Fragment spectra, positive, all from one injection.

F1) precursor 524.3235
88.0393 16 C3H6NO2+
119.0856 10 C9H11+
134.0450 71 C4H8NO4+
147.1168 12 C11H15+
159.1173 14 C12H15+
199.1476 11 C15H19+
209.1326 38 C16H17+
211.1488 13 C16H19+
213.1639 15 C16H21+
216.0867 11 C9H14NO5+
223.1479 16 C17H19+
225.1642 14 C17H21+
227.1431 26 C16H19O+
227.1795 13 C17H23+
229.1589 12 C16H21O+
241.1586 15 C17H21O+
319.2431 51
337.2529 99
355.2637 19 C24H35O2+
470.2907 100 C28H40NO5+ (loss of 3 H2O)
480.3227 11
488.3030 63 C28H42NO6+ (loss of 2 H2O)
Which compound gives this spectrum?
Likely formula C28H45NO8 ([M+H]+, ion C28H46NO8+). Likely class: Steroids and steroid derivatives. (p = 0.95). It comes off at 3.6 min.

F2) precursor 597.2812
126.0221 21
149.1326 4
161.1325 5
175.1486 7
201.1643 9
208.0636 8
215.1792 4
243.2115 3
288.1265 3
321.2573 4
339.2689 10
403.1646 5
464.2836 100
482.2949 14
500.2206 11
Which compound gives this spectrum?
Not annotated. It comes off at 3.6 min.

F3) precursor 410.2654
116.0707 12 C5H10NO2+
168.1385 49 C10H18NO+
196.1334 100 C11H18NO2+
267.2068 4
295.2021 10 C16H27N2O3+
Identity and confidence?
Likely formula C21H35N3O5 ([M+H]+, ion C21H36N3O5+). Likely class: Carboxylic acids and derivatives. (p = 0.99). It comes off at 3.2 min.

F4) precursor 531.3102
108.0115 3 C2H6NO2S+
126.0221 100 C2H8NO3S+
159.1170 4 C12H15+
208.0642 5
317.2271 6
335.2374 22
353.2479 20
371.2584 7 C24H35O3+
460.2517 18 C26H38NO4S+ (loss of H9NO3)
478.2628 42 C26H40NO5S+ (loss of 2 H2O + NH3)
496.2732 40 C26H42NO6S+ (loss of H2O + NH3)
514.2811 5
Best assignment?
Level 3: related to the [M+NH4]+ ion of a known compound, CC(CCC(=O)O)C1CCC2C3C(O)CC4CC(NCCS(=O)(=O)O)CCC4(C)C3CCC12C, with +O -H2 (+13.9793 Da). That gives C26H43NO7S ([M+NH4]+). Likely change: CH2 oxidized to a carbonyl. The scaffold is a hypothesis. It comes off at 3.1 min.

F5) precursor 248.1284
105.0700 34 C8H9+
116.0707 100 C5H10NO2+
202.1228 13 C13H16NO+ (loss of CH2O2)
248.1284 23 C14H18NO3+ (precursor)
What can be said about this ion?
Ion formula C14H18NO3+; adduct and structure open. (p = 1.00). It comes off at 3.1 min.

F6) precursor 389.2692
95.0856 19 C7H11+
131.0856 6 C10H11+
133.1016 6 C10H13+
155.0857 5 C12H11+
157.1012 10 C12H13+
159.1171 6 C12H15+
197.1332 7 C15H17+
211.1480 21 C16H19+
223.1489 7
241.1593 6 C17H21O+
252.1874 14 C19H24+•
253.1599 6
253.1949 10 C19H25+
270.1978 16 C19H26O+•
271.1718 6
271.2043 8
317.2256 9 C24H29+ (loss of H8O4)
335.2373 33 C24H31O+ (loss of 3 H2O)
353.2479 100 C24H33O2+ (loss of 2 H2O)
371.1873 11
371.2585 64 C24H35O3+ (loss of H2O)
389.2682 8 C24H37O4+ (precursor)
Best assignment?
Ion formula C24H37O4+; adduct and structure open. (p = 1.00). It comes off at 3.3 min.

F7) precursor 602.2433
148.0040 100
355.2636 3
361.2516 6
486.2653 95 C25H42O7S+•
504.2759 50 C26H43NNaO5S+ (loss of H2O4S)
522.2846 4 C26H45NNaO6S+ (loss of SO3)
What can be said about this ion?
Level 3: C26H45NO9S2 | [M+Na]+ | CC(CCC(=O)NCCS(=O)(=O)O)C1CCC2C3CCC4CC(OS(=O)(=O)O)CCC4(C)C3CC(O)C12C or isomer Alternative with the same formula: CC(CCC(=O)NCCS(=O)(=O)O)C1CCC2C3C(O)CC4CC(OS(=O)(=O)O)CCC4(C)C3CCC12C. It comes off at 3.2 min.

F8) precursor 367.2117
107.0857 43 C8H11+
109.1013 25 C8H13+
121.1011 12 C9H13+
131.0492 22 C9H7O+
135.0804 11 C9H11O+
137.0965 12 C9H13O+
149.0964 17 C10H13O+
167.1069 72 C10H15O2+
171.1171 22 C13H15+
173.1331 8 C13H17+
189.1274 15 C13H17O+
197.1331 13 C15H17+
217.1228 12 C14H17O2+
239.1797 21 C18H23+
257.1905 100 C18H25O+
275.2012 56 C18H27O2+ (loss of C2H4O4)
285.1853 41 C19H25O2+ (loss of CH6O4)
303.1956 61 C19H27O3+ (loss of CH2O2 + H2O)
321.2074 17 C19H29O4+ (loss of CH2O2)
331.1905 16 C20H27O4+ (loss of 2 H2O)
349.2008 31 C20H29O5+ (loss of H2O)
367.2104 31 C20H31O6+ (precursor)
Identity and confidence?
Ion formula C20H31O6+; adduct and structure open. (p = 1.00). It comes off at 3.5 min.

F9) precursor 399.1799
173.0600 5 C11H9O2+
211.0760 4 C14H11O2+
221.0966 3
237.0903 6 C16H13O2+
251.1084 3
261.0910 3
279.1029 3
299.1419 6
317.1535 17 C22H21O2+ (loss of CH6O4)
327.1377 9 C23H19O2+ (loss of H8O4)
335.1649 5 C22H23O3+ (loss of CH2O2 + H2O)
345.1490 100 C23H21O3+ (loss of 3 H2O)
363.1603 13 C23H23O4+ (loss of 2 H2O)
381.1703 12 C23H25O5+ (loss of H2O)
399.1808 15 C23H27O6+ (precursor)
Which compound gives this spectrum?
Ion formula C23H27O6+; adduct and structure open. (p = 0.99). It comes off at 3.6 min.

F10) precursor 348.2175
173.0962 3
209.1327 8
211.1119 21
249.1641 11 C19H21+ (loss of CH9NO4)
267.1745 100 C19H23O+ (loss of CH7NO3)
285.1851 23 C19H25O2+ (loss of CH5NO2)
295.1696 3
313.1799 13 C20H25O3+ (loss of H2O + NH3)
331.1906 32 C20H27O4+ (loss of NH3)
Annotation?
Likely formula C20H26O4 ([M+NH4]+, ion C20H30NO4+). (p = 0.99). It comes off at 3.2 min.
Structure candidates for C20H26O4 [M+NH4]+, most likely first: 7% C=C(CO)c1ccc2c(c1)C(O)CC1C(C)(C(=O)O)CCCC21C; 3% 15-Hydroxy-7-oxodehydroabietic acid, CC(C)(O)c1ccc2c(c1)C(=O)CC1C(C)(C(=O)O)CCCC21C; 90% none of these

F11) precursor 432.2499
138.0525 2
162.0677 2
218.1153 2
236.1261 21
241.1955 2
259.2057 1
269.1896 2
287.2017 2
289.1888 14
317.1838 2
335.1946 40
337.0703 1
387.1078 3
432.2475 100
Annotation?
No annotation. It comes off at 3.2 min.

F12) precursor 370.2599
95.0857 20 C7H11+
105.0700 8 C8H9+
107.0858 6 C8H11+
109.1013 8 C8H13+
121.1013 14 C9H13+
123.1170 14 C9H15+
145.1012 7 C11H13+
147.1168 9 C11H15+
163.1117 9 C11H15O+
191.1070 7 C12H15O2+
193.1227 8 C12H17O2+
209.1175 71 C12H17O3+
211.1483 11
213.1643 7
229.1955 15 C17H25+
253.1953 21 C19H25+
271.1705 6 C18H23O2+ (loss of C2H13NO3)
271.2060 31 C19H27O+ (loss of CH9NO4)
275.2009 39 C18H27O2+ (loss of C2H9NO3)
277.1801 20 C17H25O3+ (loss of C3H11NO2)
299.2008 26 C20H27O2+ (loss of H9NO3)
317.2115 100 C20H29O3+ (loss of 2 H2O + NH3)
What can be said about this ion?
Likely formula C20H32O5 ([M+NH4]+, ion C20H36NO5+). (p = 0.95). It comes off at 3.4 min.

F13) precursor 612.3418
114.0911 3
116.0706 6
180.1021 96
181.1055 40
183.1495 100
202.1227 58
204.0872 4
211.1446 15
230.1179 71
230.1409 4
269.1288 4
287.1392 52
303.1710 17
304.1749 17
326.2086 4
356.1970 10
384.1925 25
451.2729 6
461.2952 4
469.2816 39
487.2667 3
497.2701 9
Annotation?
Unknown. It comes off at 3.4 min.

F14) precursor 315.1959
95.0856 31 C7H11+
109.1013 100 C8H13+
119.0857 25 C9H11+
133.1013 17 C10H13+
145.1014 18 C11H13+
147.0806 39 C10H11O+
147.1170 55 C11H15+
159.1171 13 C12H15+
169.1013 16 C13H13+
173.0964 21 C12H13O+
185.1326 14 C14H17+
187.1119 42 C13H15O+
193.1225 70 C12H17O2+
195.1170 15 C15H15+
199.1120 15 C14H15O+
209.1328 16 C16H17+
211.1483 22 C16H19+
227.1434 14 C16H19O+ (loss of C4H8O2)
241.1954 47 C18H25+ (loss of C2H2O3)
251.1799 44 C19H23+ (loss of CH2O2 + H2O)
269.1903 94 C19H25O+ (loss of CH2O2)
315.1957 51 C20H27O3+ (precursor)
Annotation?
Ion formula C20H27O3+; adduct and structure open. (p = 1.00). It comes off at 3.4 min.

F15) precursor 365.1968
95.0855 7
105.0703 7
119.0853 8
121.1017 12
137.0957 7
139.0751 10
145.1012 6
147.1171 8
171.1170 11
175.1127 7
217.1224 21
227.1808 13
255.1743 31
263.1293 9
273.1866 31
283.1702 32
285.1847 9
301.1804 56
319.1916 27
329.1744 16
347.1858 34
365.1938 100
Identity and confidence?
Unassigned. It comes off at 3.6 min.

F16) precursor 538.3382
81.0702 3
84.0447 21 C4H6NO+
85.0650 4
102.0551 17 C4H8NO2+
126.0219 5
130.0500 52 C5H8NO3+
147.1170 4 C11H15+
148.0607 100 C5H10NO4+
159.1173 6 C12H15+
161.1330 6 C12H17+
213.1648 4
230.1028 3
319.2425 10
337.2529 18
355.2630 7 C24H35O2+
484.3061 17 C29H42NO5+ (loss of 3 H2O)
502.3173 30 C29H44NO6+ (loss of 2 H2O)
520.3273 3
Annotation?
Likely formula C29H47NO8 ([M+H]+, ion C29H48NO8+). (p = 0.96). It comes off at 3.3 min.

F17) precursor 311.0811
92.0495 10 C6H6N+
108.0445 24 C6H6NO+
116.0708 2
127.0503 2 C5H7N2O2+
154.0614 2 C6H8N3O2+
155.0691 4
156.0115 50 C6H6NO2S+
156.0770 54 C6H10N3O2+
173.0584 3
218.0233 10 C6H8N3O4S+ (loss of C6H7N)
230.0801 3
245.1036 17 C12H13N4O2+ (loss of H2O2S)
311.0811 100 C12H15N4O4S+ (precursor)
What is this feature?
Sulfadimethoxine, C12H14N4O4S, [M+H]+, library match (level 2). SMILES COc1cc(NS(=O)(=O)c2ccc(N)cc2)nc(OC)n1. Belongs to Benzene and substituted derivatives. It comes off at 3.1 min.

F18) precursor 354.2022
86.0965 12 C5H12N+
116.0707 75 C5H10NO2+
143.0818 24 C6H11N2O2+
157.0976 5 C7H13N2O2+
183.1489 8 C10H19N2O+
211.1444 100 C11H19N2O2+
354.2024 25 C17H28N3O5+ (precursor)
Identity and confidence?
Level 4: C17H27N3O5 | [M+H]+. It comes off at 3.1 min.

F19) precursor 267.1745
81.0701 5 C6H9+
95.0856 6 C7H11+
155.0855 3
167.0856 5 C13H11+
169.1014 12 C13H13+ (loss of C6H10O)
173.0964 9 C12H13O+ (loss of C7H10)
181.1009 5 C14H13+ (loss of C5H10O)
183.1169 6 C14H15+ (loss of C5H8O)
185.0965 4 C13H13O+ (loss of C6H10)
187.1120 10 C13H15O+ (loss of C6H8)
193.1012 5 C15H13+ (loss of C4H10O)
197.0964 10 C14H13O+ (loss of C5H10)
199.1120 5 C14H15O+ (loss of C5H8)
207.1173 7 C16H15+ (loss of C3H8O)
209.1327 20 C16H17+ (loss of C3H6O)
210.1408 4
211.1120 100 C15H15O+ (loss of C4H8)
221.1330 3
225.1277 10 C16H17O+ (loss of C3H6)
249.1646 18 C19H21+ (loss of H2O)
267.1750 60 C19H23O+ (precursor)
Best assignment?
Ion formula C19H23O+; adduct and structure open. (p = 0.99). It comes off at 3.0 min.

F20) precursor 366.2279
173.0963 4 C12H13O+
187.1119 4
209.1327 9
211.1119 24
249.1640 8 C19H21+
267.1746 100 C19H23O+ (loss of CH9NO4)
285.1851 25 C19H25O2+ (loss of CH7NO3)
313.1800 18 C20H25O3+ (loss of 2 H2O + NH3)
331.1906 37 C20H27O4+ (loss of H2O + NH3)
Which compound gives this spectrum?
Likely formula C20H28O5 ([M+NH4]+, ion C20H32NO5+). Likely class: Prenol lipids. (p = 0.98). It comes off at 3.0 min.

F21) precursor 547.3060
95.0857 3
105.0700 5 C8H9+
126.0221 60 C2H8NO3S+
145.1014 4
147.1170 6 C11H15+
157.1016 4
159.1171 4 C12H15+
175.1114 4
208.0642 10 C7H14NO4S+
305.2264 7
315.2098 4 C16H31N2O2S+
323.2368 12
333.2211 11
351.2323 14
369.2435 13
387.2534 62 C24H35O4+
448.2519 19 C25H38NO4S+ (loss of CH9NO4)
458.2367 9 C26H36NO4S+ (loss of H11NO4)
466.2628 16 C25H40NO5S+ (loss of CH7NO3)
476.2468 29 C26H38NO5S+ (loss of H9NO3)
494.2574 40 C26H40NO6S+ (loss of 2 H2O + NH3)
512.2679 100 C26H42NO7S+ (loss of H2O + NH3)
Best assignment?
Best ion formula, uncertain: C26H47N2O8S+. Another ion of the same compound would help confirm this. (p = 0.68). It comes off at 3.1 min.

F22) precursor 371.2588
95.0855 25 C7H11+
107.0856 14 C8H11+
119.0860 17 C9H11+
121.1014 14 C9H13+
123.0806 13 C8H11O+
133.1013 17 C10H13+
145.1013 14 C11H13+
159.1169 18 C12H15+
210.1204 24
211.1485 17 C16H19+
225.1640 14 C17H21+
229.1592 25 C16H21O+
243.1749 23 C17H23O+
254.1979 15
261.1860 31 C17H25O2+
272.2095 15
276.2044 20
318.2151 52
335.2378 34 C24H31O+ (loss of 2 H2O)
339.1319 72
353.2480 76 C24H33O2+ (loss of H2O)
371.2585 100 C24H35O3+ (precursor)
Which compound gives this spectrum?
Ion formula C24H35O3+; adduct and structure open. Likely class: Steroids and steroid derivatives. May be an in-source fragment. (p = 1.00). It comes off at 3.4 min.

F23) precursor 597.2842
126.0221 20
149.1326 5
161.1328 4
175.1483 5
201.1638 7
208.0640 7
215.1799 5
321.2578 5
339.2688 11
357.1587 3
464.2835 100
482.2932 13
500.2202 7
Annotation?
No confident match or formula. It comes off at 3.6 min.

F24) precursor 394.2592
209.1331 9 C16H17+
211.1122 22 C15H15O+
211.1476 3
249.1650 8 C19H21+
267.1747 100 C19H23O+
285.1855 29 C19H25O2+
295.1694 3
308.1864 4 C17H26NO4+ (loss of C5H10O)
313.1795 18 C20H25O3+ (loss of C2H11NO2)
331.1909 64 C20H27O4+ (loss of C2H9NO)
341.2479 8
353.1714 4
376.2505 9
394.2632 6 C22H36NO5+ (precursor)
What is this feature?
Ion formula C22H36NO5+; adduct and structure open. (p = 0.96). It comes off at 3.2 min.

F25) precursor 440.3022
95.0858 4
119.0858 4
135.1169 4 C10H15+
145.1014 4
159.1177 5 C12H15+
187.1487 4 C14H19+
209.1328 4
213.1643 4 C16H21+
215.1787 7
223.1485 5 C17H19+
243.1382 13
251.1799 4
269.1544 5
309.1867 7
315.2113 5
323.2372 5 C23H31O+
327.2336 5 C22H31O2+
333.2219 15
351.2325 56 C24H31O2+ (loss of H11NO4)
369.2430 100 C24H33O3+ (loss of H9NO3)
387.2536 59 C24H35O4+ (loss of 2 H2O + NH3)
405.2650 6 C24H37O5+ (loss of H2O + NH3)
What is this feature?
Likely formula C24H38O6 ([M+NH4]+, ion C24H42NO6+). Likely class: Steroids and steroid derivatives. (p = 0.94). It comes off at 3.6 min.
Structure candidates for C24H38O6 [M+NH4]+, most likely first: 8% CC(CCC(=O)O)C1CCC2C3C(=O)C(O)C4CC(O)CCC4(C)C3CC(O)C12C; 5% CC(CCC(=O)O)C1CCC2C3C(O)CC4CC(O)CCC4(C)C3C(O)C(=O)C12C; 87% none of these

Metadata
Organism: Mus musculus
Instrument: Q Exactive
This injection: material: feces
Title: IHCair BSH mouse fecal QE
Repository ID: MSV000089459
